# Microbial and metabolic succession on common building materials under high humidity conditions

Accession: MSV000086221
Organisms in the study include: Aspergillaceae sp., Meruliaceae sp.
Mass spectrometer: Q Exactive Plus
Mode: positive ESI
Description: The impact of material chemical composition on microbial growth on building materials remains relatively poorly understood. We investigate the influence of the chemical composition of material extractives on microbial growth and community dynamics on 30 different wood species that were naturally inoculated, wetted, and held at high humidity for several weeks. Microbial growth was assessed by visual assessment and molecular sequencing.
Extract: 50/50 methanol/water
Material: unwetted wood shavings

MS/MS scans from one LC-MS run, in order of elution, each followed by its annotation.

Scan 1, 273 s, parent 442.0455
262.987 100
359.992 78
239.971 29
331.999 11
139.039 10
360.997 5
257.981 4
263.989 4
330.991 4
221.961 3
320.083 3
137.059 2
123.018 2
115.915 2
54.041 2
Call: No confident match or formula.

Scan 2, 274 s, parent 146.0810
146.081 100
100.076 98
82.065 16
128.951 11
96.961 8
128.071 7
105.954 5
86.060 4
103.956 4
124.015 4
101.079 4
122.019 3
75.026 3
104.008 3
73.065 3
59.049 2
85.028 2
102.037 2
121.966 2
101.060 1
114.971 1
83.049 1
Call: C6H12NO3+; most likely C6H11NO3 as [M+H]+. No structure assigned. Class: Carboxylic acids and derivatives.
Assigned peaks: 146.081 C6H12NO3+ precursor; 128.071 C6H10NO2+; 100.076 C5H10NO+; 86.060 C4H8NO+; 82.065 C5H8N+
Possible structures for C6H11NO3 [M+H]+ (probability): CN1CC(O)CC1C(=O)O (7%); O=C(O)C1CCC(O)CN1 (6%); none of these (87%)

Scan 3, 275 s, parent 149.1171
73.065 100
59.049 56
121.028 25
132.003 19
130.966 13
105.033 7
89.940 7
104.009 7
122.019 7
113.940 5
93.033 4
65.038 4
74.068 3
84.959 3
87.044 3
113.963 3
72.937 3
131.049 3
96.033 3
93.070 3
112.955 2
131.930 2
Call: C7H17O3+; most likely C7H16O3 as [M+H]+. No structure assigned. Class: Organooxygen compounds.
Assigned peaks: 73.065 C4H9O+; 59.049 C3H7O+

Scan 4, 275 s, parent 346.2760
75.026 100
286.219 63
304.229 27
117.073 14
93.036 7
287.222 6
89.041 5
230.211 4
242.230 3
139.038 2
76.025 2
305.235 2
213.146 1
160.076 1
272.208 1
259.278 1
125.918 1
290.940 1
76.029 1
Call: No confident match or formula.

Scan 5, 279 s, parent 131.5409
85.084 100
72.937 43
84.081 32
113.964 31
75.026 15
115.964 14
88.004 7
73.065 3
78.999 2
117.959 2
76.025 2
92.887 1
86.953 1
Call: Unassigned.

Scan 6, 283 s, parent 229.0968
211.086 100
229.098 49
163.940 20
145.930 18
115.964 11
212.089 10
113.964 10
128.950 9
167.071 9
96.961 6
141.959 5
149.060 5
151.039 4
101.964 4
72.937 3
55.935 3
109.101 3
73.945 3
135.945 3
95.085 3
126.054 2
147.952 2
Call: C13H13N2O2+; most likely C13H12N2O2 as [M+H]+. No structure assigned.
Assigned peaks: 229.098 C13H13N2O2+ precursor; 211.086 C13H11N2O+; 149.060 C9H9O2+

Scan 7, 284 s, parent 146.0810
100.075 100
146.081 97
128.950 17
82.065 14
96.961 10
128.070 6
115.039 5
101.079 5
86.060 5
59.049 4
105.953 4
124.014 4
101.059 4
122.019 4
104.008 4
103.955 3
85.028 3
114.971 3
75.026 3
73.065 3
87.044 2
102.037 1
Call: C6H12NO3+; most likely C6H11NO3 as [M+H]+. No structure assigned. Class: Carboxylic acids and derivatives.
Assigned peaks: 146.081 C6H12NO3+ precursor; 128.070 C6H10NO2+; 115.039 C5H7O3+; 100.075 C5H10NO+; 86.060 C4H8NO+; 82.065 C5H8N+; 59.049 C3H7O+
Possible structures for C6H11NO3 [M+H]+ (probability): CN1CC(O)CC1C(=O)O (7%); O=C(O)C1CCC(O)CN1 (6%); none of these (87%)

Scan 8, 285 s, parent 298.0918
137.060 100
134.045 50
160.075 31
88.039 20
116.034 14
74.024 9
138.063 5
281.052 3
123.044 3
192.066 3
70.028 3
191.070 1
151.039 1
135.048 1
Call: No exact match. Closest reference: Phenylacetylaspartic acid, O=C(O)CC(NC(=O)Cc1ccccc1)C(=O)O ([M+H]+ 252.0866), shifted by +46.0055 (+CH2O2). So [M+H]+ of C13H15NO7. Treat the relationship as a lead only.
Assigned peaks: 192.066 C10H10NO3+; 137.060 C8H9O2+; 134.045 C4H8NO4+; 116.034 C4H6NO3+; 88.039 C3H6NO2+; 74.024 C2H4NO2+; 70.028 C3H4NO+

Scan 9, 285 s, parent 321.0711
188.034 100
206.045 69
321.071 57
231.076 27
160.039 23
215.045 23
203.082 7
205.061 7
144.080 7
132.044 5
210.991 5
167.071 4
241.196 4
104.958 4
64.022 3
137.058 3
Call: C14H13N2O7+; most likely C14H12N2O7 as [M+H]+. No structure assigned. Class: Carboxylic acids and derivatives.
Assigned peaks: 321.071 C14H13N2O7+ precursor; 231.076 C12H11N2O3+; 215.045 C11H7N2O3+; 206.045 C10H8NO4+; 205.061 C10H9N2O3+; 203.082 C11H11N2O2+; 188.034 C10H6NO3+; 160.039 C9H6NO2+; 144.080 C10H10N+; 132.044 C8H6NO+
Possible structures for C14H12N2O7 [M+H]+ (probability): O=C(O)CC(NC(=O)c1cc(=O)[nH]c2c(O)cccc12)C(=O)O (in silico) (15%); none of these (85%)

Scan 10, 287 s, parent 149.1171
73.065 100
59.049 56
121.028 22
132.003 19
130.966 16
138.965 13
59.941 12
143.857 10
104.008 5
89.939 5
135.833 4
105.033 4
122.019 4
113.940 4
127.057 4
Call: C7H17O3+; most likely C7H16O3 as [M+H]+. No structure assigned. Class: Organooxygen compounds.
Assigned peaks: 73.065 C4H9O+; 59.049 C3H7O+

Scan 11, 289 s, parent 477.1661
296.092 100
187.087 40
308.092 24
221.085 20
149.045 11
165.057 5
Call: No confident match or formula.

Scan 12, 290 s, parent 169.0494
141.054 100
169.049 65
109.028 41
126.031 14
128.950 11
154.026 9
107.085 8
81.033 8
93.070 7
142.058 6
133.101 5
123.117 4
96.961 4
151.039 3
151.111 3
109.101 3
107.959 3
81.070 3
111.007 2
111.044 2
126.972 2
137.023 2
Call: C8H9O4+; most likely C8H8O4 as [M+H]+. No structure assigned.
Assigned peaks: 169.049 C8H9O4+ precursor; 141.054 C7H9O3+; 126.031 C6H6O3+•; 109.028 C6H5O2+; 81.033 C5H5O+
Possible structures for C8H8O4 [M+H]+ (probability): 2,6-Dimethoxyquinone, COC1=CC(=O)C=C(OC)C1=O (16%); 2,5-Dimethoxy-1,4-benzoquinone, COC1=CC(=O)C(OC)=CC1=O (10%); 4,5-dimethoxycyclohexa-3,5-diene-1,2-dione, COC1=CC(=O)C(=O)C=C1OC (4%); 3,5-dimethoxycyclohexa-3,5-diene-1,2-dione, COC1=CC(=O)C(=O)C(OC)=C1 (4%); none of these (66%)
